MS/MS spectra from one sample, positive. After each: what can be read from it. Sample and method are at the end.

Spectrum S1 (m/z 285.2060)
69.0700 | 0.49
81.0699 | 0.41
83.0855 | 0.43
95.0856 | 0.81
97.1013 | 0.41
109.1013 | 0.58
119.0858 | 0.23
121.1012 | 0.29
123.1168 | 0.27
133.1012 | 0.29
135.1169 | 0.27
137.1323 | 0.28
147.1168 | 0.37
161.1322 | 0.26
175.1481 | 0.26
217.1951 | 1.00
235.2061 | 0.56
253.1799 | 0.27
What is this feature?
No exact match. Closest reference: Nephrosteranic acid, CCCCCCCCCCCC1OC(=O)C(C)C1C(=O)O ([M+H]+ 299.2217), shifted by -14.0157 (-CH2). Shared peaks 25, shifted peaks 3. So [M+H]+ of C16H28O4. Treat the relationship as a lead only. It comes off at 22.0 min.
Peak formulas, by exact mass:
- m/z 69.0700 C5H9+
- m/z 81.0699 C6H9+
- m/z 83.0855 C6H11+
- m/z 95.0856 C7H11+
- m/z 97.1013 C7H13+
- m/z 109.1013 C8H13+
- m/z 119.0858 C9H11+
- m/z 121.1012 C9H13+
- m/z 123.1168 C9H15+
- m/z 133.1012 C10H13+
- m/z 135.1169 C10H15+
- m/z 137.1323 C10H17+
- m/z 147.1168 C11H15+
- m/z 175.1481 C13H19+

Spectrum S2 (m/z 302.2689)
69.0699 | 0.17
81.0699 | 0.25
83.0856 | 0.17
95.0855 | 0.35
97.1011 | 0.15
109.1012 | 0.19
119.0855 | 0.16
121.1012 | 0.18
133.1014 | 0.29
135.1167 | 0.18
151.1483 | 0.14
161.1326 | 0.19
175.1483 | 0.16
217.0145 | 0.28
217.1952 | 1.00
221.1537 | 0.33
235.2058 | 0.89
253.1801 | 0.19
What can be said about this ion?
C17H36NO3+; most likely C17H32O3 as [M+NH4]+. No structure assigned. It comes off at 22.3 min.
Peak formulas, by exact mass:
- m/z 69.0699 C5H9+
- m/z 81.0699 C6H9+
- m/z 83.0856 C6H11+
- m/z 95.0855 C7H11+
- m/z 97.1011 C7H13+
- m/z 109.1012 C8H13+
- m/z 119.0855 C9H11+
- m/z 121.1012 C9H13+
- m/z 133.1014 C10H13+
- m/z 135.1167 C10H15+
- m/z 151.1483 C11H19+
- m/z 161.1326 C12H17+
- m/z 217.1952 C16H25+
- m/z 235.2058 C16H27O+

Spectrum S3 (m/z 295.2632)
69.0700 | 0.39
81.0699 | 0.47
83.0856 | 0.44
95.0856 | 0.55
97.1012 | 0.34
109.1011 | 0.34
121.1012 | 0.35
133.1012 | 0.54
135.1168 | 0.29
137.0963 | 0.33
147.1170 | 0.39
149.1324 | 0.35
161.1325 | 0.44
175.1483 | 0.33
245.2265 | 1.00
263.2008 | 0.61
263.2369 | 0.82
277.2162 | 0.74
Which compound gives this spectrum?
Ion formula C19H35O2+; adduct and structure open. It comes off at 22.1 min.
Peak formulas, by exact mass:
- m/z 69.0700 C5H9+
- m/z 81.0699 C6H9+
- m/z 83.0856 C6H11+
- m/z 95.0856 C7H11+
- m/z 97.1012 C7H13+
- m/z 109.1011 C8H13+
- m/z 121.1012 C9H13+
- m/z 133.1012 C10H13+
- m/z 135.1168 C10H15+
- m/z 137.0963 C9H13O+
- m/z 147.1170 C11H15+
- m/z 149.1324 C11H17+
- m/z 161.1325 C12H17+
- m/z 245.2265 C18H29+
- m/z 263.2369 C18H31O+

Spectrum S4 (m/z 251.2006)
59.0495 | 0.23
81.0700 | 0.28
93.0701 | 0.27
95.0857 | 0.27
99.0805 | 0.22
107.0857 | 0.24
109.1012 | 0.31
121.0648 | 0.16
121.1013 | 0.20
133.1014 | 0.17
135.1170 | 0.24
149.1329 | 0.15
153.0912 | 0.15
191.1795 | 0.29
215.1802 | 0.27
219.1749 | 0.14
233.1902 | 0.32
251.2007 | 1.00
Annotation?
C16H27O2+; most likely C16H26O2 as [M+H]+. No structure assigned. It comes off at 22.1 min.
Possible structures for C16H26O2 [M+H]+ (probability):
- Sclareolide, CC1(C)CCCC2(C)C1CCC1(C)OC(=O)CC12, p=0.11
- other, p=0.89
Peak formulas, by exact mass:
- m/z 59.0495 C3H7O+
- m/z 81.0700 C6H9+
- m/z 93.0701 C7H9+
- m/z 95.0857 C7H11+
- m/z 99.0805 C6H11O+
- m/z 107.0857 C8H11+
- m/z 109.1012 C8H13+
- m/z 121.0648 C8H9O+
- m/z 121.1013 C9H13+
- m/z 133.1014 C10H13+
- m/z 135.1170 C10H15+
- m/z 149.1329 C11H17+
- m/z 153.0912 C9H13O2+
- m/z 191.1795 C14H23+
- m/z 215.1802 C16H23+
- m/z 219.1749 C15H23O+
- m/z 233.1902 C16H25O+
- m/z 251.2007 precursor

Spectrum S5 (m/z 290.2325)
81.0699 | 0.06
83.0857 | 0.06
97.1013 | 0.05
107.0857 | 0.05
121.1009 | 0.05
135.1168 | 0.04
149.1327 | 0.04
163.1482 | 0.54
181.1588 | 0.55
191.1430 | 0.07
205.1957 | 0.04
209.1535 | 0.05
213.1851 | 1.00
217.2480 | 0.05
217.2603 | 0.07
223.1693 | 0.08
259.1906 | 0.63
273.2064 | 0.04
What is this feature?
Ion formula C15H32NO4+; adduct and structure open. It comes off at 22.4 min.
Peak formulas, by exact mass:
- m/z 81.0699 C6H9+
- m/z 83.0857 C6H11+
- m/z 97.1013 C7H13+
- m/z 107.0857 C8H11+
- m/z 121.1009 C9H13+
- m/z 135.1168 C10H15+
- m/z 149.1327 C11H17+
- m/z 163.1482 C12H19+
- m/z 181.1588 C12H21O+
- m/z 191.1430 C13H19O+
- m/z 209.1535 C13H21O2+
- m/z 213.1851 C13H25O2+
- m/z 223.1693 C14H23O2+
- m/z 259.1906 C14H27O4+
- m/z 273.2064 C15H29O4+

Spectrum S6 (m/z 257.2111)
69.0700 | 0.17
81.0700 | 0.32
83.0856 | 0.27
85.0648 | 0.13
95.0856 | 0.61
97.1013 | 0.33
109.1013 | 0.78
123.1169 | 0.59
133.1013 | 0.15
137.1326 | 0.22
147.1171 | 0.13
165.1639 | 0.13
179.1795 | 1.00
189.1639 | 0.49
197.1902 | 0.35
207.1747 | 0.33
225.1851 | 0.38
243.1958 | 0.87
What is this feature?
C15H29O3+; most likely C15H28O3 as [M+H]+. No structure assigned. It comes off at 22.0 min.
Peak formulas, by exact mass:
- m/z 69.0700 C5H9+
- m/z 81.0700 C6H9+
- m/z 83.0856 C6H11+
- m/z 85.0648 C5H9O+
- m/z 95.0856 C7H11+
- m/z 97.1013 C7H13+
- m/z 109.1013 C8H13+
- m/z 123.1169 C9H15+
- m/z 133.1013 C10H13+
- m/z 137.1326 C10H17+
- m/z 165.1639 C12H21+
- m/z 179.1795 C13H23+
- m/z 189.1639 C14H21+
- m/z 197.1902 C13H25O+
- m/z 207.1747 C14H23O+
- m/z 225.1851 C14H25O2+
- m/z 243.1958 C14H27O3+

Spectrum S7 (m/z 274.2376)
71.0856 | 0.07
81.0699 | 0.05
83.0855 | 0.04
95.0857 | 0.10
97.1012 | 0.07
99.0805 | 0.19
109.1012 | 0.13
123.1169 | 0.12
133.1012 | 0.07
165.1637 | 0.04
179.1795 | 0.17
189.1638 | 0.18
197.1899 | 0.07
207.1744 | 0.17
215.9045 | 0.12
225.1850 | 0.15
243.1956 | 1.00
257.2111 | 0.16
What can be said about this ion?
Ion formula C15H32NO3+; adduct and structure open. It comes off at 22.2 min.
Peak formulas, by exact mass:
- m/z 71.0856 C5H11+
- m/z 81.0699 C6H9+
- m/z 83.0855 C6H11+
- m/z 95.0857 C7H11+
- m/z 97.1012 C7H13+
- m/z 99.0805 C6H11O+
- m/z 109.1012 C8H13+
- m/z 123.1169 C9H15+
- m/z 133.1012 C10H13+
- m/z 179.1795 C13H23+
- m/z 189.1638 C14H21+
- m/z 197.1899 C13H25O+
- m/z 207.1744 C14H23O+
- m/z 225.1850 C14H25O2+
- m/z 243.1956 C14H27O3+
- m/z 257.2111 C15H29O3+

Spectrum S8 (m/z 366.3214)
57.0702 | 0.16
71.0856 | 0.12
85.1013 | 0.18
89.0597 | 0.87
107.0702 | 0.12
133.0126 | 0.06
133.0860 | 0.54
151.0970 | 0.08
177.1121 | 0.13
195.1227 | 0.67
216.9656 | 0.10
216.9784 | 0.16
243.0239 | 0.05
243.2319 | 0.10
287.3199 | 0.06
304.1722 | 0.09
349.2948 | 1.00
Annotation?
C19H44NO5+; most likely C19H40O5 as [M+NH4]+. No structure assigned. It comes off at 22.3 min.
Possible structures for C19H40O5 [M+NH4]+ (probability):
- 2-[2-[2-(2-undecoxyethoxy)ethoxy]ethoxy]ethanol, CCCCCCCCCCCOCCOCCOCCOCCO, p=0.50
- 2-[2-[2-[2-(9-methyldecoxy)ethoxy]ethoxy]ethoxy]ethanol, CC(C)CCCCCCCCOCCOCCOCCOCCO, p=0.04
- other, p=0.46
Peak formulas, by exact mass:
- m/z 57.0702 C4H9+
- m/z 71.0856 C5H11+
- m/z 85.1013 C6H13+
- m/z 107.0702 C4H11O3+
- m/z 151.0970 C6H15O4+
- m/z 195.1227 C8H19O5+
- m/z 349.2948 C19H41O5+

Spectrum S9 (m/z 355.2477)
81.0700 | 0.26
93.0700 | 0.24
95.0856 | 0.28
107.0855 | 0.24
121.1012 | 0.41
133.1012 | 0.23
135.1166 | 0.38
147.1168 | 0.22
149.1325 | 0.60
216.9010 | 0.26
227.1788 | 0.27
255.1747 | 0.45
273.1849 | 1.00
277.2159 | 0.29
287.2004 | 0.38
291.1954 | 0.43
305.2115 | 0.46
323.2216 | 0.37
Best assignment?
C20H35O5+; most likely C20H34O5 as [M+H]+. No structure assigned. It comes off at 22.3 min.
Peak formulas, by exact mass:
- m/z 81.0700 C6H9+
- m/z 93.0700 C7H9+
- m/z 95.0856 C7H11+
- m/z 107.0855 C8H11+
- m/z 121.1012 C9H13+
- m/z 133.1012 C10H13+
- m/z 135.1166 C10H15+
- m/z 147.1168 C11H15+
- m/z 149.1325 C11H17+
- m/z 227.1788 C17H23+
- m/z 255.1747 C18H23O+
- m/z 273.1849 C18H25O2+
- m/z 277.2159 C18H29O2+
- m/z 287.2004 C19H27O2+
- m/z 291.1954 C18H27O3+
- m/z 305.2115 C19H29O3+
- m/z 323.2216 C19H31O4+

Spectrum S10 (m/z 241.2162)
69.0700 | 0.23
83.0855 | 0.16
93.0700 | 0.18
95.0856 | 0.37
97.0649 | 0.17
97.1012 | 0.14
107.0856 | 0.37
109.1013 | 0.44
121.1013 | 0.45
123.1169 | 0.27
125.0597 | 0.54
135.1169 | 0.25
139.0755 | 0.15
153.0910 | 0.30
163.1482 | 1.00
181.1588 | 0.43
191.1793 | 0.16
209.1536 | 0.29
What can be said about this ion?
C15H29O2+; most likely C15H28O2 as [M+H]+. No structure assigned. It comes off at 22.0 min.
Peak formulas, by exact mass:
- m/z 69.0700 C5H9+
- m/z 83.0855 C6H11+
- m/z 93.0700 C7H9+
- m/z 95.0856 C7H11+
- m/z 97.0649 C6H9O+
- m/z 97.1012 C7H13+
- m/z 107.0856 C8H11+
- m/z 109.1013 C8H13+
- m/z 121.1013 C9H13+
- m/z 123.1169 C9H15+
- m/z 163.1482 C12H19+
- m/z 181.1588 C12H21O+
- m/z 191.1793 C14H23+

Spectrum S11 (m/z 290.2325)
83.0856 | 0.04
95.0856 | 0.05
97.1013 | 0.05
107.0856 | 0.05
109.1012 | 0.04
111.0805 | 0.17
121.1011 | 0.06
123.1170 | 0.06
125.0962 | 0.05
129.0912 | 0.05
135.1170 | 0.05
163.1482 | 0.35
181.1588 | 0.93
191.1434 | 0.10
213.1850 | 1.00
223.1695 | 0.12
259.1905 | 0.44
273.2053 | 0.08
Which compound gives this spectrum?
C15H32NO4+; most likely C15H28O4 as [M+NH4]+. No structure assigned. It comes off at 21.9 min.
Possible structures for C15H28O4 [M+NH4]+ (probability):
- dimethyl 2-methyldodecanedioate, COC(=O)CCCCCCCCCC(C)C(=O)OC, p=0.06
- dimethyl 2,4,6,8-tetramethylnonanedioate, COC(=O)C(C)CC(C)CC(C)CC(C)C(=O)OC, p=0.05
- other, p=0.89
Peak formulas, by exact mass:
- m/z 83.0856 C6H11+
- m/z 95.0856 C7H11+
- m/z 97.1013 C7H13+
- m/z 107.0856 C8H11+
- m/z 109.1012 C8H13+
- m/z 111.0805 C7H11O+
- m/z 121.1011 C9H13+
- m/z 123.1170 C9H15+
- m/z 125.0962 C8H13O+
- m/z 129.0912 C7H13O2+
- m/z 135.1170 C10H15+
- m/z 163.1482 C12H19+
- m/z 181.1588 C12H21O+
- m/z 191.1434 C13H19O+
- m/z 213.1850 C13H25O2+
- m/z 223.1695 C14H23O2+
- m/z 259.1905 C14H27O4+
- m/z 273.2053 C15H29O4+

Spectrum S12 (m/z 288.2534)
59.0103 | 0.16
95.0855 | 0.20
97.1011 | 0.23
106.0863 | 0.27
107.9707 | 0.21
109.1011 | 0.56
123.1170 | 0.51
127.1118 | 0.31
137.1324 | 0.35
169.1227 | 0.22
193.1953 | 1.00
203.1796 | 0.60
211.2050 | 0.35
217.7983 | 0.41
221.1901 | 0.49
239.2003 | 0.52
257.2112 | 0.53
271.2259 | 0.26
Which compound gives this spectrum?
Ion formula C16H34NO3+; adduct and structure open. It comes off at 22.1 min.
Peak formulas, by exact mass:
- m/z 95.0855 C7H11+
- m/z 97.1011 C7H13+
- m/z 109.1011 C8H13+
- m/z 123.1170 C9H15+
- m/z 127.1118 C8H15O+
- m/z 137.1324 C10H17+
- m/z 193.1953 C14H25+
- m/z 203.1796 C15H23+
- m/z 211.2050 C14H27O+
- m/z 221.1901 C15H25O+
- m/z 239.2003 C15H27O2+
- m/z 257.2112 C15H29O3+

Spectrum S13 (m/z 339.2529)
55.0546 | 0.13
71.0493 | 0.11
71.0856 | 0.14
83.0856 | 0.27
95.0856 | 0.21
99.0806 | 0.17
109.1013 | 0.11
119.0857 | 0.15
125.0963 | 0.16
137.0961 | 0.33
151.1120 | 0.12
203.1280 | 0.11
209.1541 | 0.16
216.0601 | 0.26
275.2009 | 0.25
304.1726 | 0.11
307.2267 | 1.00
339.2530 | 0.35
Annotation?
Ion formula C20H35O4+; adduct and structure open. It comes off at 22.2 min.
Peak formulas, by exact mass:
- m/z 55.0546 C4H7+
- m/z 71.0493 C4H7O+
- m/z 71.0856 C5H11+
- m/z 83.0856 C6H11+
- m/z 95.0856 C7H11+
- m/z 99.0806 C6H11O+
- m/z 109.1013 C8H13+
- m/z 119.0857 C9H11+
- m/z 125.0963 C8H13O+
- m/z 137.0961 C9H13O+
- m/z 151.1120 C10H15O+
- m/z 203.1280 C10H19O4+
- m/z 209.1541 C13H21O2+
- m/z 275.2009 C18H27O2+
- m/z 307.2267 C19H31O3+
- m/z 339.2530 precursor

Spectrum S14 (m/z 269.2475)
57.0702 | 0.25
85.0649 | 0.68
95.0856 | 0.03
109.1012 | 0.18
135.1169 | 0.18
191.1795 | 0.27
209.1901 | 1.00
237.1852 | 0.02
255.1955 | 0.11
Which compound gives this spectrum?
Ion formula C17H33O2+; adduct and structure open. It comes off at 21.9 min.
Peak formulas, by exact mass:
- m/z 57.0702 C4H9+
- m/z 85.0649 C5H9O+
- m/z 109.1012 C8H13+
- m/z 135.1169 C10H15+
- m/z 191.1795 C14H23+
- m/z 209.1901 C14H25O+

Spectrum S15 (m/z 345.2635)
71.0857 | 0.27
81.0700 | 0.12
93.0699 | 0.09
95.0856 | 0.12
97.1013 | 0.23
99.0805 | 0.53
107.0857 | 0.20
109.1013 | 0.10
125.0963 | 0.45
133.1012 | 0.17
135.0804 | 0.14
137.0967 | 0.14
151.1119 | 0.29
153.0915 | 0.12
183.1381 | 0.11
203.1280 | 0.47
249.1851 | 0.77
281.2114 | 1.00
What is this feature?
C19H37O5+; most likely C19H36O5 as [M+H]+. No structure assigned. It comes off at 22.0 min.
Peak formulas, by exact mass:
- m/z 71.0857 C5H11+
- m/z 81.0700 C6H9+
- m/z 93.0699 C7H9+
- m/z 95.0856 C7H11+
- m/z 97.1013 C7H13+
- m/z 99.0805 C6H11O+
- m/z 107.0857 C8H11+
- m/z 109.1013 C8H13+
- m/z 125.0963 C8H13O+
- m/z 133.1012 C10H13+
- m/z 135.0804 C9H11O+
- m/z 137.0967 C9H13O+
- m/z 151.1119 C10H15O+
- m/z 153.0915 C9H13O2+
- m/z 183.1381 C11H19O2+
- m/z 203.1280 C10H19O4+
- m/z 249.1851 C16H25O2+
- m/z 281.2114 C17H29O3+

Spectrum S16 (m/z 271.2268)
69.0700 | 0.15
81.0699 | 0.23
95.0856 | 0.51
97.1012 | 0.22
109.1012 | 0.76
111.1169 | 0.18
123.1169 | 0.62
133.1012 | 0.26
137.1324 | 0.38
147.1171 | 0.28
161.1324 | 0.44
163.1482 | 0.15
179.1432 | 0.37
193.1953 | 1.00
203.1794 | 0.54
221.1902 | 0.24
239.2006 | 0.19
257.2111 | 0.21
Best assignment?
Ion formula C16H31O3+; adduct and structure open. It comes off at 22.1 min.
Peak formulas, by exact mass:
- m/z 69.0700 C5H9+
- m/z 81.0699 C6H9+
- m/z 95.0856 C7H11+
- m/z 97.1012 C7H13+
- m/z 109.1012 C8H13+
- m/z 111.1169 C8H15+
- m/z 123.1169 C9H15+
- m/z 133.1012 C10H13+
- m/z 137.1324 C10H17+
- m/z 147.1171 C11H15+
- m/z 193.1953 C14H25+
- m/z 203.1794 C15H23+
- m/z 221.1902 C15H25O+
- m/z 239.2006 C15H27O2+
- m/z 257.2111 C15H29O3+

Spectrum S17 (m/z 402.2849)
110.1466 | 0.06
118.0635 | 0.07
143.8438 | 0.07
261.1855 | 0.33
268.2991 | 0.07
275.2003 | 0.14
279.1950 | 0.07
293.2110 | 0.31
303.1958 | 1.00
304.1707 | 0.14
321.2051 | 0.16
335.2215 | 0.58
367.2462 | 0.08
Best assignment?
C21H40NO6+; most likely C21H36O6 as [M+NH4]+. No structure assigned. It comes off at 21.9 min.
Peak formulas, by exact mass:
- m/z 275.2003 C18H27O2+
- m/z 293.2110 C18H29O3+
- m/z 303.1958 C19H27O3+
- m/z 335.2215 C20H31O4+

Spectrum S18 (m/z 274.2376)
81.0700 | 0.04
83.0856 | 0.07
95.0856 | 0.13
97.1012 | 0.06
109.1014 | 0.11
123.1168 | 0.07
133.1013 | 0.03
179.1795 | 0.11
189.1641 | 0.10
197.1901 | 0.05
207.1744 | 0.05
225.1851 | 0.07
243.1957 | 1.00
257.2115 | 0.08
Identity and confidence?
C15H32NO3+; most likely C15H28O3 as [M+NH4]+. No structure assigned. It comes off at 21.8 min.
Peak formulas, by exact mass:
- m/z 83.0856 C6H11+
- m/z 95.0856 C7H11+
- m/z 97.1012 C7H13+
- m/z 109.1014 C8H13+
- m/z 123.1168 C9H15+
- m/z 179.1795 C13H23+
- m/z 189.1641 C14H21+
- m/z 197.1901 C13H25O+
- m/z 207.1744 C14H23O+
- m/z 225.1851 C14H25O2+
- m/z 243.1957 C14H27O3+
- m/z 257.2115 C15H29O3+

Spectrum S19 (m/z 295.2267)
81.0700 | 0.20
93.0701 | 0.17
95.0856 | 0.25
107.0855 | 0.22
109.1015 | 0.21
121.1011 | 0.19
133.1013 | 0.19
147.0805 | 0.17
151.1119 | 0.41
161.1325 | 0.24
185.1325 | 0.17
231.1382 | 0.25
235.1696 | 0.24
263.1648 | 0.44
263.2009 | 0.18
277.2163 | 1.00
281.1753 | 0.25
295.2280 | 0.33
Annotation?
Ion formula C18H31O3+; adduct and structure open. It comes off at 21.9 min.
Peak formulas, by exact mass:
- m/z 81.0700 C6H9+
- m/z 93.0701 C7H9+
- m/z 95.0856 C7H11+
- m/z 107.0855 C8H11+
- m/z 109.1015 C8H13+
- m/z 121.1011 C9H13+
- m/z 133.1013 C10H13+
- m/z 147.0805 C10H11O+
- m/z 151.1119 C10H15O+
- m/z 161.1325 C12H17+
- m/z 235.1696 C15H23O2+
- m/z 263.2009 C17H27O2+
- m/z 277.2163 C18H29O2+
- m/z 295.2280 precursor

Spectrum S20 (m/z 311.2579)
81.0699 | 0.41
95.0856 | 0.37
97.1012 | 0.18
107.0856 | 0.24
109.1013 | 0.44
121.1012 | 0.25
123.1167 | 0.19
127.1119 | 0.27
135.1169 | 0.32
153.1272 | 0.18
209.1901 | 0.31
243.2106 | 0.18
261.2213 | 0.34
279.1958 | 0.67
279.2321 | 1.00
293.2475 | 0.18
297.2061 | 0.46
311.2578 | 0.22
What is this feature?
Ion formula C19H35O3+; adduct and structure open. It comes off at 22.4 min.
Peak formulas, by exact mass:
- m/z 81.0699 C6H9+
- m/z 95.0856 C7H11+
- m/z 97.1012 C7H13+
- m/z 107.0856 C8H11+
- m/z 109.1013 C8H13+
- m/z 121.1012 C9H13+
- m/z 123.1167 C9H15+
- m/z 127.1119 C8H15O+
- m/z 135.1169 C10H15+
- m/z 153.1272 C10H17O+
- m/z 209.1901 C14H25O+
- m/z 243.2106 C18H27+
- m/z 261.2213 C18H29O+
- m/z 279.2321 C18H31O2+
- m/z 293.2475 C19H33O2+
- m/z 311.2578 precursor

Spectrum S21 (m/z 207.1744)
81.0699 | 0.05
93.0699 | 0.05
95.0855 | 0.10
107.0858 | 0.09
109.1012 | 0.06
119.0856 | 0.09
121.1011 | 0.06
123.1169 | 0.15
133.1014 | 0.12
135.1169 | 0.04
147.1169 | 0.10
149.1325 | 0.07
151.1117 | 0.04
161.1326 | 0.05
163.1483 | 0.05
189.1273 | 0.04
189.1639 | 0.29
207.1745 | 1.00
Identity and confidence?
Ion formula C14H23O+; adduct and structure open. It comes off at 22.1 min.
Peak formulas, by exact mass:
- m/z 81.0699 C6H9+
- m/z 93.0699 C7H9+
- m/z 95.0855 C7H11+
- m/z 107.0858 C8H11+
- m/z 109.1012 C8H13+
- m/z 119.0856 C9H11+
- m/z 121.1011 C9H13+
- m/z 123.1169 C9H15+
- m/z 133.1014 C10H13+
- m/z 135.1169 C10H15+
- m/z 147.1169 C11H15+
- m/z 149.1325 C11H17+
- m/z 151.1117 C10H15O+
- m/z 161.1326 C12H17+
- m/z 163.1483 C12H19+
- m/z 189.1639 C14H21+
- m/z 207.1745 precursor

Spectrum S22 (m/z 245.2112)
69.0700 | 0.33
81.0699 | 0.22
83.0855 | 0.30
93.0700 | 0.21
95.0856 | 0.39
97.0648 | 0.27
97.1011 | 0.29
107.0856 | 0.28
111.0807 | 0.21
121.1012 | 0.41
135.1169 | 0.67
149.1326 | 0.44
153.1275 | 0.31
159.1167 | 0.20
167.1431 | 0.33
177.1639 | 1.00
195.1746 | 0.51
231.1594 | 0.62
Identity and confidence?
C14H29O3+; most likely C14H28O3 as [M+H]+. No structure assigned. It comes off at 22.4 min.
Peak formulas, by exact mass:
- m/z 69.0700 C5H9+
- m/z 81.0699 C6H9+
- m/z 83.0855 C6H11+
- m/z 93.0700 C7H9+
- m/z 95.0856 C7H11+
- m/z 97.0648 C6H9O+
- m/z 97.1011 C7H13+
- m/z 107.0856 C8H11+
- m/z 111.0807 C7H11O+
- m/z 121.1012 C9H13+
- m/z 149.1326 C11H17+
- m/z 167.1431 C11H19O+
- m/z 177.1639 C13H21+
- m/z 195.1746 C13H23O+

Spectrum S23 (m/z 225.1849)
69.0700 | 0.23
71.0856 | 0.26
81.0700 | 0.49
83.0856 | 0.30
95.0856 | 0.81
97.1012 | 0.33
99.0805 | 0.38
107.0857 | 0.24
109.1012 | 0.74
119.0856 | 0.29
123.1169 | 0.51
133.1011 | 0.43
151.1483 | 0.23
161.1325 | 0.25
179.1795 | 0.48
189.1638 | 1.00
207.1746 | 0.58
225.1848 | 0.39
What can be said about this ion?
Ion formula C14H25O2+; adduct and structure open. It comes off at 22.1 min.
Peak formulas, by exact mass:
- m/z 69.0700 C5H9+
- m/z 71.0856 C5H11+
- m/z 81.0700 C6H9+
- m/z 83.0856 C6H11+
- m/z 95.0856 C7H11+
- m/z 97.1012 C7H13+
- m/z 99.0805 C6H11O+
- m/z 107.0857 C8H11+
- m/z 109.1012 C8H13+
- m/z 119.0856 C9H11+
- m/z 123.1169 C9H15+
- m/z 151.1483 C11H19+
- m/z 161.1325 C12H17+
- m/z 179.1795 C13H23+
- m/z 189.1638 C14H21+
- m/z 207.1746 C14H23O+
- m/z 225.1848 precursor

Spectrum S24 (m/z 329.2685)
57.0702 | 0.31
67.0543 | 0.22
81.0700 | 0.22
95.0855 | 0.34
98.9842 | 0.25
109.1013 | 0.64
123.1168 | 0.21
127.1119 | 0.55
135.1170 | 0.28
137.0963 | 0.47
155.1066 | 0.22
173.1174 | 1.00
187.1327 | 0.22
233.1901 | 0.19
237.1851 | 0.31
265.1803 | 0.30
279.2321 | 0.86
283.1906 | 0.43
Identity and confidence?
C19H37O4+; most likely C19H36O4 as [M+H]+. No structure assigned. It comes off at 21.9 min.
Peak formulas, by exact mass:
- m/z 57.0702 C4H9+
- m/z 67.0543 C5H7+
- m/z 81.0700 C6H9+
- m/z 95.0855 C7H11+
- m/z 109.1013 C8H13+
- m/z 123.1168 C9H15+
- m/z 127.1119 C8H15O+
- m/z 135.1170 C10H15+
- m/z 137.0963 C9H13O+
- m/z 155.1066 C9H15O2+
- m/z 173.1174 C9H17O3+
- m/z 187.1327 C10H19O3+
- m/z 233.1901 C16H25O+
- m/z 279.2321 C18H31O2+

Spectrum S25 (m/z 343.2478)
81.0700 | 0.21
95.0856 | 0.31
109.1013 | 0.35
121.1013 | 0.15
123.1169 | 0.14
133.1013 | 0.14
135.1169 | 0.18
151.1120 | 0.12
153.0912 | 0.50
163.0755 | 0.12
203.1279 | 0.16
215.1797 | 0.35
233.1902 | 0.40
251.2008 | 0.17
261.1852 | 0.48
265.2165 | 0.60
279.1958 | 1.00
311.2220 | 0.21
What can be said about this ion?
C19H35O5+; most likely C19H34O5 as [M+H]+. No structure assigned. It comes off at 21.8 min.
Peak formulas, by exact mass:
- m/z 81.0700 C6H9+
- m/z 95.0856 C7H11+
- m/z 109.1013 C8H13+
- m/z 121.1013 C9H13+
- m/z 123.1169 C9H15+
- m/z 133.1013 C10H13+
- m/z 135.1169 C10H15+
- m/z 151.1120 C10H15O+
- m/z 153.0912 C9H13O2+
- m/z 163.0755 C10H11O2+
- m/z 203.1279 C10H19O4+
- m/z 215.1797 C16H23+
- m/z 233.1902 C16H25O+
- m/z 251.2008 C16H27O2+
- m/z 261.1852 C17H25O2+
- m/z 265.2165 C17H29O2+
- m/z 279.1958 C17H27O3+
- m/z 311.2220 C18H31O4+

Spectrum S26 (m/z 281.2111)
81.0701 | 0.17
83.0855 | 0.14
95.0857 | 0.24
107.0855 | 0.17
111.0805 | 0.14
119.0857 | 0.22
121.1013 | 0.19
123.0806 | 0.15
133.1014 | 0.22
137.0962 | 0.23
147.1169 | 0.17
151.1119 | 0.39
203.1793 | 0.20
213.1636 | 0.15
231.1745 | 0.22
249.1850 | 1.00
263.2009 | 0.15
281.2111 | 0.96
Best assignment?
Ion formula C17H29O3+; adduct and structure open. It comes off at 22.0 min.
Peak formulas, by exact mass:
- m/z 81.0701 C6H9+
- m/z 83.0855 C6H11+
- m/z 95.0857 C7H11+
- m/z 107.0855 C8H11+
- m/z 111.0805 C7H11O+
- m/z 119.0857 C9H11+
- m/z 121.1013 C9H13+
- m/z 123.0806 C8H11O+
- m/z 133.1014 C10H13+
- m/z 137.0962 C9H13O+
- m/z 147.1169 C11H15+
- m/z 151.1119 C10H15O+
- m/z 203.1793 C15H23+
- m/z 213.1636 C16H21+
- m/z 231.1745 C16H23O+
- m/z 249.1850 C16H25O2+
- m/z 263.2009 C17H27O2+
- m/z 281.2111 precursor

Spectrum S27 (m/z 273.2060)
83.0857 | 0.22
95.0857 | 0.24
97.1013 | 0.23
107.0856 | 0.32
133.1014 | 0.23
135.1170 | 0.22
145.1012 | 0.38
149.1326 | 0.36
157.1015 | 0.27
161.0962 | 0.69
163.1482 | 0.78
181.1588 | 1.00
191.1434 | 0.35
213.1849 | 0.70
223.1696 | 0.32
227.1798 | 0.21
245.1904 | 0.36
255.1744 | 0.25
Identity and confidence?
C15H29O4+; most likely C15H28O4 as [M+H]+. No structure assigned. Class: Fatty Acyls. It comes off at 22.1 min.
Peak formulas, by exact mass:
- m/z 83.0857 C6H11+
- m/z 95.0857 C7H11+
- m/z 97.1013 C7H13+
- m/z 107.0856 C8H11+
- m/z 133.1014 C10H13+
- m/z 135.1170 C10H15+
- m/z 145.1012 C11H13+
- m/z 149.1326 C11H17+
- m/z 157.1015 C12H13+
- m/z 163.1482 C12H19+
- m/z 181.1588 C12H21O+
- m/z 191.1434 C13H19O+
- m/z 213.1849 C13H25O2+
- m/z 223.1696 C14H23O2+

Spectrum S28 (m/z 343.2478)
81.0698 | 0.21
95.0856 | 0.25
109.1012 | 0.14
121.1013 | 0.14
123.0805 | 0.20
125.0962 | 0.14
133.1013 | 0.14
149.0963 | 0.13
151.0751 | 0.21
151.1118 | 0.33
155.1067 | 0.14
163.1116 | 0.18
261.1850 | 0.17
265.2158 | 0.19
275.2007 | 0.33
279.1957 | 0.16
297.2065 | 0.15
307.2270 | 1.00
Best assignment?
C19H35O5+; most likely C19H34O5 as [M+H]+. No structure assigned. It comes off at 22.2 min.
Peak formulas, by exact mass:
- m/z 81.0698 C6H9+
- m/z 95.0856 C7H11+
- m/z 109.1012 C8H13+
- m/z 121.1013 C9H13+
- m/z 123.0805 C8H11O+
- m/z 125.0962 C8H13O+
- m/z 133.1013 C10H13+
- m/z 149.0963 C10H13O+
- m/z 151.0751 C9H11O2+
- m/z 151.1118 C10H15O+
- m/z 155.1067 C9H15O2+
- m/z 163.1116 C11H15O+
- m/z 261.1850 C17H25O2+
- m/z 265.2158 C17H29O2+
- m/z 275.2007 C18H27O2+
- m/z 279.1957 C17H27O3+
- m/z 297.2065 C17H29O4+
- m/z 307.2270 C19H31O3+

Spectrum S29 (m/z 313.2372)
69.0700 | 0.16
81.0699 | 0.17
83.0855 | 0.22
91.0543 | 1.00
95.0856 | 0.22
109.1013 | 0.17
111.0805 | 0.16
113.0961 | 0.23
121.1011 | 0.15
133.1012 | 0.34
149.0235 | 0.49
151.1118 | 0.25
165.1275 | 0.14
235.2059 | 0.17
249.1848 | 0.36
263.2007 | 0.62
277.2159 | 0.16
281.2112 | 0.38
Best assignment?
Ion formula C18H33O4+; adduct and structure open. It comes off at 22.3 min.
Peak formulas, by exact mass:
- m/z 69.0700 C5H9+
- m/z 81.0699 C6H9+
- m/z 83.0855 C6H11+
- m/z 91.0543 C7H7+
- m/z 95.0856 C7H11+
- m/z 109.1013 C8H13+
- m/z 111.0805 C7H11O+
- m/z 113.0961 C7H13O+
- m/z 121.1011 C9H13+
- m/z 133.1012 C10H13+
- m/z 151.1118 C10H15O+
- m/z 165.1275 C11H17O+
- m/z 235.2059 C16H27O+
- m/z 249.1848 C16H25O2+
- m/z 263.2007 C17H27O2+
- m/z 277.2159 C18H29O2+
- m/z 281.2112 C17H29O3+

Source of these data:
Listed for the study as a whole: Synechococcus, environmental samples
Acquired on: Q Exactive HF
Preparation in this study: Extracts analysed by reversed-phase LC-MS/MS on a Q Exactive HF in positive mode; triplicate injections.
Method: positive mode LC-MS/MS, Q Exactive HF
Dataset: DOM Interlab-LCMS 2021 - Lab24
